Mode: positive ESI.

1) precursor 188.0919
60.0451 46 C2H6NO+
72.0451 26 C3H6NO+
83.0498 40 C5H7O+
84.0450 84 C4H6NO+
85.0290 100 C4H5O2+
111.0444 74 C6H7O2+ loss of C2H7NO2
126.0552 33 C6H8NO2+ loss of C2H6O2
128.0708 90 C6H10NO2+ loss of C2H4O2
129.0548 25 C6H9O3+ loss of C2H5NO
146.0814 24 C6H12NO3+ loss of C2H2O
Identity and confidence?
Composition C8H14NO4+; not identified further. Likely class: Organooxygen compounds. May be an in-source fragment. Estimated probability 1.00. Observed at 53 s.

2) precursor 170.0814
82.0657 17 C5H8N+ loss of C3H4O3
83.0497 40 C5H7O+ loss of C3H5NO2
84.0450 18
86.0606 16
98.0604 9 C5H8NO+ loss of C3H4O2
110.0604 21 C6H8NO+ loss of C2H4O2
111.0444 78 C6H7O2+ loss of C2H5NO
128.0708 100 C6H10NO2+ loss of C2H2O
138.0915 16
170.0811 7 C8H12NO3+ (precursor)
Best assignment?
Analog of 2-Acetamidophenol (CC(=O)Nc1ccccc1O); mass difference +18.0106, +H2O. 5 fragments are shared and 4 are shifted. That gives C8H12NO3+. Probably water added: a hydrated form, or a less dehydrated ion of the same compound; the site is not known. The link is tentative. Observed at 53 s.

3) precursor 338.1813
74.0606 21 C3H8NO+
87.0444 15 C4H7O2+
98.0606 25 C5H8NO+
112.0761 19 C6H10NO+
116.0709 20 C5H10NO2+
130.0864 100 C6H12NO2+
144.1022 22 C7H14NO2+
160.0970 40 C7H14NO3+
288.1436 24
306.1547 80 C13H24NO7+ loss of CH4O
Best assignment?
Likely formula C14H27NO8 ([M+H]+, ion C14H28NO8+). Estimated probability 0.95. Observed at 54 s.

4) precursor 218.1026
84.0450 47 C4H6NO+
85.0654 32 C5H9O+
98.0605 24 C5H8NO+
126.0553 56 C6H8NO2+ loss of C3H8O3
127.0757 33 C7H11O2+ loss of C2H5NO3
138.0551 100 C7H8NO2+ loss of C2H8O3
144.0657 28 C6H10NO3+ loss of C3H6O2
166.9459 32
194.9422 56
212.9514 37
What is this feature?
Composition C9H16NO5+; not identified further. May be an in-source fragment. Estimated probability 0.97. Observed at 56 s.

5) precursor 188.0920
60.0451 12 C2H6NO+
83.0498 31 C5H7O+
84.0450 100 C4H6NO+
85.0290 14 C4H5O2+
110.0604 15 C6H8NO+ loss of C2H6O3
111.0444 28 C6H7O2+ loss of C2H7NO2
126.0553 28 C6H8NO2+ loss of C2H6O2
128.0708 37 C6H10NO2+ loss of C2H4O2
170.0814 16 C8H12NO3+ loss of H2O
188.0921 16 C8H14NO4+ (precursor)
Which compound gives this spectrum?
Composition C8H14NO4+; not identified further. May be an in-source fragment. Estimated probability 1.00. Observed at 59 s.

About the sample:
Source given for the study: environmental samples
MS platform: Q Exactive HF
Preparation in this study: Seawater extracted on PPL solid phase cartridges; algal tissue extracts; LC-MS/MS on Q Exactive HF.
Material: seawater dissolved organic matter
Extract: PPL solid phase extraction
Setting: kelp forest site 1
Water position: Benthos
Dataset: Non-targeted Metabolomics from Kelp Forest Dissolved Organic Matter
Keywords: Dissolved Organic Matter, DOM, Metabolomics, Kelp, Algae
